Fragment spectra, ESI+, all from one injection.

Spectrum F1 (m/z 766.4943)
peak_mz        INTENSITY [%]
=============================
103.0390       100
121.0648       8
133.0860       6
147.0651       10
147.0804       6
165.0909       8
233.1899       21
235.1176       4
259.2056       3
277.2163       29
Ion C38H72NO14+, likely [M+NH4]+ of C38H68O14; structure open. Observed at 15.2 min.
Fragment ions: 277.2163 C18H29O2+ | 235.1176 C10H19O6+ | 233.1899 C16H25O+ | 165.0909 C10H13O2+ | 147.0804 C10H11O+ | 147.0651 C6H11O4+ | 133.0860 C6H13O3+ | 121.0648 C8H9O+ | 103.0390 C4H7O3+
Ranked candidates for C38H68O14 [M+NH4]+: CCCCCCCCc1ccc(OCCOCCOCCOCCOCCOCCOCCOCCOCCOCCOCCOCC(=O)O)cc1 (20%) | CC(C)(C)CC(C)(C)c1ccc(OCCOCCOCCOCCOCCOCCOCCOCCOCCOCCOCCOCC(=O)O)cc1 (in silico) (13%) | not listed (67%)

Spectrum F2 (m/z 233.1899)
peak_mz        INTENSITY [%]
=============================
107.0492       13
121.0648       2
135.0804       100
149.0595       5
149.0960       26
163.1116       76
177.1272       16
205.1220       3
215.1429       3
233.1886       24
Ion formula C16H25O+; adduct and structure open. Observed at 15.3 min.
Fragment ions: 233.1886 precursor | 177.1272 C12H17O+ loss of C4H8 | 163.1116 C11H15O+ loss of C5H10 | 149.0960 C10H13O+ loss of C6H12 | 135.0804 C9H11O+ loss of C7H14 | 107.0492 C7H7O+ loss of C9H18
Ranked candidates for C16H24O [M+H]+: 6-ethoxy-1,1,4,4-tetramethyl-2,3-dihydronaphthalene, CCOc1ccc2c(c1)C(C)(C)CCC2(C)C (6%) | 3-ethyl-5,5,8,8-tetramethyl-6,7-dihydronaphthalen-2-ol, CCc1cc2c(cc1O)C(C)(C)CCC2(C)C (5%) | not listed (89%)

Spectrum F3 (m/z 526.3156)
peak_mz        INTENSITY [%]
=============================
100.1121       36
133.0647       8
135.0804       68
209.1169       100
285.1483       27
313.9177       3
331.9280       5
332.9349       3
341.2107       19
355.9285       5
Ion formula C31H44NO6+; adduct and structure open. Observed at 15.4 min.
Fragment ions: 341.2107 C22H29O3+ loss of C9H15NO3 | 285.1483 C18H21O3+ | 209.1169 C12H17O3+ | 135.0804 C9H11O+ | 133.0647 C9H9O+

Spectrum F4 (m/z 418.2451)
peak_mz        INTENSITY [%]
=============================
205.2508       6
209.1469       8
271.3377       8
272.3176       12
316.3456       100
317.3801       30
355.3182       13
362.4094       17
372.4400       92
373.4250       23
No confident match or formula. Observed at 15.4 min.

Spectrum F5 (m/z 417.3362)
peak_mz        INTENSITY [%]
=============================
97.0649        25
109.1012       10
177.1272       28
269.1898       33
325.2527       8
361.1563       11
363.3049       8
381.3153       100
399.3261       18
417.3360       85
Ion C27H45O3+, likely [M+H]+ of C27H44O3; structure open. Observed at 15.5 min.
Fragment ions: 417.3360 precursor | 399.3261 C27H43O2+ loss of H2O | 381.3153 C27H41O+ loss of 2 H2O | 363.3049 C27H39+ loss of 3 H2O | 177.1272 C12H17O+ | 109.1012 C8H13+ | 97.0649 C6H9O+

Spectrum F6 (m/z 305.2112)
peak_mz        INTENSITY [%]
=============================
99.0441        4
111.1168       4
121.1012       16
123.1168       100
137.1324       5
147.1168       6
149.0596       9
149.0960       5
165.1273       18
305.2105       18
Ion formula C19H29O3+; adduct and structure open. Observed at 15.8 min.
Fragment ions: 305.2105 precursor | 165.1273 C11H17O+ loss of C8H12O2 | 149.0960 C10H13O+ loss of C9H16O2 | 149.0596 C9H9O2+ loss of C10H20O | 147.1168 C11H15+ loss of C8H14O3 | 137.1324 C10H17+ loss of C9H12O3 | 123.1168 C9H15+ loss of C10H14O3 | 121.1012 C9H13+ loss of C10H16O3 | 111.1168 C8H15+ loss of C11H14O3 | 99.0441 C5H7O2+

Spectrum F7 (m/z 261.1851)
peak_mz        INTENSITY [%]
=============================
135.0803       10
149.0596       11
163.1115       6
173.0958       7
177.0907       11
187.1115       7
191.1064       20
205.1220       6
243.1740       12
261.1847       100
Ion C17H25O2+, likely [M+H]+ of C17H24O2; structure open. Observed at 15.9 min.
Fragment ions: 261.1847 precursor | 243.1740 C17H23O+ loss of H2O | 205.1220 C13H17O2+ loss of C4H8 | 191.1064 C12H15O2+ loss of C5H10 | 187.1115 C13H15O+ loss of C4H10O | 177.0907 C11H13O2+ loss of C6H12 | 173.0958 C12H13O+ loss of C5H12O | 163.1115 C11H15O+ loss of C6H10O | 149.0596 C9H9O2+ loss of C8H16 | 135.0803 C9H11O+ loss of C8H14O

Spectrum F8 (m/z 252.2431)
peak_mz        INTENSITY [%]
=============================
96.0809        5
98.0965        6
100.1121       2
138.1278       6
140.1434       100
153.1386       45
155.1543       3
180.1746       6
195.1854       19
Ion C15H30N3+, likely [M+H]+ of C15H29N3; structure open. Observed at 16.2 min.
Fragment ions: 195.1854 C12H23N2+ loss of C3H7N | 180.1746 C12H22N+ loss of C3H8N2 | 153.1386 C9H17N2+ loss of C6H13N | 140.1434 C9H18N+ loss of C6H12N2 | 138.1278 C9H16N+ loss of C6H14N2 | 98.0965 C6H12N+ loss of C9H18N2 | 96.0809 C6H10N+ loss of C9H20N2

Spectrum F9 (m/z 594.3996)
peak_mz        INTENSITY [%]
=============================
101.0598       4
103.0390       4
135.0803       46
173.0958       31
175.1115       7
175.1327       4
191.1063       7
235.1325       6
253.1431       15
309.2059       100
Ion C33H56NO8+, likely [M+NH4]+ of C33H52O8; structure open. Observed at 16.5 min.
Fragment ions: 309.2059 C18H29O4+ | 253.1431 C14H21O4+ | 235.1325 C14H19O3+ | 191.1063 C12H15O2+ | 175.1115 C12H15O+ | 173.0958 C12H13O+ | 135.0803 C9H11O+ | 101.0598 C5H9O2+
Ranked candidates for C33H52O8 [M+NH4]+: CCCCOCCOCC(O)COc1ccc(C(C)(C)c2ccc(OCC(O)COCCOCCCC)cc2)cc1 (in silico) (21%) | not listed (79%)

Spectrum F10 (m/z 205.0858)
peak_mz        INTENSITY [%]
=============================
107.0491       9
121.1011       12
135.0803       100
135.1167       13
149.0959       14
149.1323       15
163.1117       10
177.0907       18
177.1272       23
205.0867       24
Ion formula C12H13O3+; adduct and structure open. Observed at 16.8 min.
Fragment ions: 205.0867 precursor | 177.0907 C11H13O2+ loss of CO | 149.0959 C10H13O+ loss of C2O2 | 135.0803 C9H11O+ loss of C3H2O2 | 121.1011 C9H13+ loss of C3O3 | 107.0491 C7H7O+ loss of C5H6O2

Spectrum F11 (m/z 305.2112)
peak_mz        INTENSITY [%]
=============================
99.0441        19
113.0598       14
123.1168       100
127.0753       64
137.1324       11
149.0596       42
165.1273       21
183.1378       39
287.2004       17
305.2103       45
Ion formula C19H29O3+; adduct and structure open. Observed at 16.8 min.
Fragment ions: 305.2103 precursor | 287.2004 C19H27O2+ loss of H2O | 183.1378 C11H19O2+ loss of C8H10O | 165.1273 C11H17O+ loss of C8H12O2 | 149.0596 C9H9O2+ loss of C10H20O | 137.1324 C10H17+ loss of C9H12O3 | 127.0753 C7H11O2+ loss of C12H18O | 123.1168 C9H15+ loss of C10H14O3 | 113.0598 C6H9O2+ loss of C13H20O | 99.0441 C5H7O2+

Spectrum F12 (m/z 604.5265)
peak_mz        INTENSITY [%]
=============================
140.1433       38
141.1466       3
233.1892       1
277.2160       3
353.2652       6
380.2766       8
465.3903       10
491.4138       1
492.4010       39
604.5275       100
No annotation. Observed at 17.1 min.

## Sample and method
Source: Homo sapiens
MS platform: LTQ Orbitrap Velos
Preparation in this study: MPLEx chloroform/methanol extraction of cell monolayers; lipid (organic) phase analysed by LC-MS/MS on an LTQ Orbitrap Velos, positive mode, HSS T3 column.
Material: primary human airway epithelial cells
Method: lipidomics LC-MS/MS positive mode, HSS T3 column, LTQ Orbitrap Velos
Treatment: icMERS-CoV infection
Time: 24 h
Project: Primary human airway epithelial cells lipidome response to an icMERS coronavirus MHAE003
